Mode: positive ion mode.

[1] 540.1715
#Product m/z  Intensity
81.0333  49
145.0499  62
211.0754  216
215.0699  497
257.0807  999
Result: C24H30NO13+; most likely C24H26O13 as [M+NH4]+. No structure assigned. tR 165 s.
Assigned peaks: 81.0333: C5H5O+; 145.0499: C6H9O4+; 211.0754: C14H11O2+; 215.0699: C13H11O3+; 257.0807: C15H13O4+

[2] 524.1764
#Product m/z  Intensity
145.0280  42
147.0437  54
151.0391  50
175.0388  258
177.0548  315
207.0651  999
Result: C24H30NO12+; most likely C24H26O12 as [M+NH4]+. No structure assigned. tR 167 s.
Chance of each structure for C24H26O12 [M+NH4]+: COc1cc(C=CC(=O)OCC2OC(Oc3ccccc3C(=O)O)C(O)C(O)C2O)cc(OC)c1O (in silico), p=0.18; other, p=0.82
Assigned peaks: 145.0280: C9H5O2+; 147.0437: C9H7O2+; 151.0391: C8H7O3+; 175.0388: C10H7O3+; 177.0548: C10H9O3+; 207.0651: C11H11O4+

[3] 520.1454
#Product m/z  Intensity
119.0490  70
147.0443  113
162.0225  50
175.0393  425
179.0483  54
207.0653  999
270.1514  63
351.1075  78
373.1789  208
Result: The ion is C24H26NO12+. tR 169 s.
Assigned peaks: 119.0490: C8H7O+; 147.0443: C9H7O2+; 175.0393: C10H7O3+; 179.0483: C13H7O+; 207.0653: C11H11O4+; 351.1075: C17H19O8+

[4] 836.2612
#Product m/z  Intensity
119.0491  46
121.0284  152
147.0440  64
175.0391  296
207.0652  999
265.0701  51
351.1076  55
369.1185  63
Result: C38H46NO20+; most likely C38H42O20 as [M+NH4]+. No structure assigned. tR 170 s.
Chance of each structure for C38H42O20 [M+NH4]+: COc1cc(C=CC(=O)OCC2OC(OCC3OC(OC4=Cc5c(O)cc(O)cc5OC4c4ccc(O)c(O)c4)C(O)C(O)C3O)C(O)C(O)C2O)cc(OC)c1O, p=0.07; COc1cc(C=CC(=O)OC2C(COC3OC(CO)C(O)C(O)C3O)OC(OC3=Cc4c(O)cc(O)cc4OC3c3ccc(O)c(O)c3)C(O)C2O)cc(OC)c1O, p=0.05; other, p=0.88
Assigned peaks: 119.0491: C8H7O+; 121.0284: C7H5O2+; 147.0440: C9H7O2+; 175.0391: C10H7O3+; 207.0652: C11H11O4+; 265.0701: C13H13O6+; 351.1076: C17H19O8+; 369.1185: C17H21O9+

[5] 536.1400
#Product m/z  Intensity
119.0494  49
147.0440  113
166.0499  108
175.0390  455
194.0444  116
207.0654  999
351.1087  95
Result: C24H26NO13+; most likely C24H22O13 as [M+NH4]+. No structure assigned. tR 170 s.
Chance of each structure for C24H22O13 [M+NH4]+: COc1cc(C=CC(=O)OC(C(=O)O)C(OC(=O)C=Cc2ccc(O)c(O)c2)C(=O)O)cc(OC)c1O (in silico), p=0.15; other, p=0.85
Assigned peaks: 119.0494: C8H7O+; 147.0440: C9H7O2+; 166.0499: C8H8NO3+; 175.0390: C10H7O3+; 194.0444: C9H8NO4+; 207.0654: C11H11O4+; 351.1087: C17H19O8+

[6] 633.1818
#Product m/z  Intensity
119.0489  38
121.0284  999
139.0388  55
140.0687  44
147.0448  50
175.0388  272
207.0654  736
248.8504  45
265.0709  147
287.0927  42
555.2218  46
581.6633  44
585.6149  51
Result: Best ion formula, uncertain: C30H33O15+. tR 171 s.
Chance of each structure for C30H36O17 [M+H-2H2O]+: Tenuifoliside B, COc1cc(C=CC(=O)OC2C(O)C(CO)OC2(CO)OC2OC(COC(=O)c3ccc(O)cc3)C(O)C(O)C2O)cc(OC)c1O, p=0.30; other, p=0.70
Assigned peaks: 121.0284: C7H5O2+; 139.0388: C7H7O3+; 147.0448: C9H7O2+; 175.0388: C10H7O3+; 207.0654: C11H11O4+; 265.0709: C13H13O6+; 287.0927: C16H15O5+

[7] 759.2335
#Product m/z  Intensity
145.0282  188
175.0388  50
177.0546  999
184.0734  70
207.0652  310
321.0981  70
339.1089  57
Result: Best formula C33H42O20 as [M+H]+; not identified further. tR 172 s.
Assigned peaks: 145.0282: C9H5O2+; 175.0388: C10H7O3+; 177.0546: C10H9O3+; 207.0652: C11H11O4+; 321.0981: C16H17O7+; 339.1089: C16H19O8+

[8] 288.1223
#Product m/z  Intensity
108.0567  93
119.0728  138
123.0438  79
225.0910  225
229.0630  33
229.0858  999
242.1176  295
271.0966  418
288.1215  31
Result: C16H18NO4+; most likely C16H17NO4 as [M+H]+. No structure assigned. Likely class: Benzene and substituted derivatives. tR 175 s.
Chance of each structure for C16H17NO4 [M+H]+: 2-amino-3-[4-(4-methoxyphenoxy)phenyl]propanoic acid, COc1ccc(Oc2ccc(CC(N)C(=O)O)cc2)cc1 (in silico), p=0.22; other, p=0.78
Assigned peaks: 119.0728: C8H9N+•; 123.0438: C7H7O2+; 225.0910: C15H13O2+; 229.0858: C14H13O3+; 242.1176: C15H16NO2+; 271.0966: C16H15O4+; 288.1215: C16H18NO4+ precursor

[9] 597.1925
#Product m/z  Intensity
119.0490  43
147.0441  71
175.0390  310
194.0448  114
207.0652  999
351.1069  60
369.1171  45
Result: C26H33N2O14+; most likely C26H29NO14 as [M+NH4]+. No structure assigned. tR 191 s.
Assigned peaks: 119.0490: C8H7O+; 147.0441: C9H7O2+; 175.0390: C10H7O3+; 194.0448: C9H8NO4+; 207.0652: C11H11O4+; 351.1069: C17H19O8+; 369.1171: C17H21O9+

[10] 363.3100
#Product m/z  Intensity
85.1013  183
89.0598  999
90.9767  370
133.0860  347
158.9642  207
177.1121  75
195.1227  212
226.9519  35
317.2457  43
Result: C20H43O5+; most likely C20H42O5 as [M+H]+. No structure assigned. Likely class: Organooxygen compounds. tR 330 s.
Chance of each structure for C20H42O5 [M+H]+: 3,6,9,12-Tetraoxatetracosan-1-ol, CCCCCCCCCCCCOCCOCCOCCOCCO, p=0.30; 2-[2-[2-[2-(3-methylundecoxy)ethoxy]ethoxy]ethoxy]ethanol, CCCCCCCCC(C)CCOCCOCCOCCOCCO, p=0.03; 2-[2-[2-(2-dodecan-2-yloxyethoxy)ethoxy]ethoxy]ethanol, CCCCCCCCCCC(C)OCCOCCOCCOCCO, p=0.03; other, p=0.64
Assigned peaks: 85.1013: C6H13+; 195.1227: C8H19O5+

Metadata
Species: Zea mays, Bacillus subtilis
MS platform: Q-Exactive
Preparation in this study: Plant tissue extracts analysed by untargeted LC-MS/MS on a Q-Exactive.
Sample metadata: material: sprout; time: time point T2
Project: Corn Time Laps II
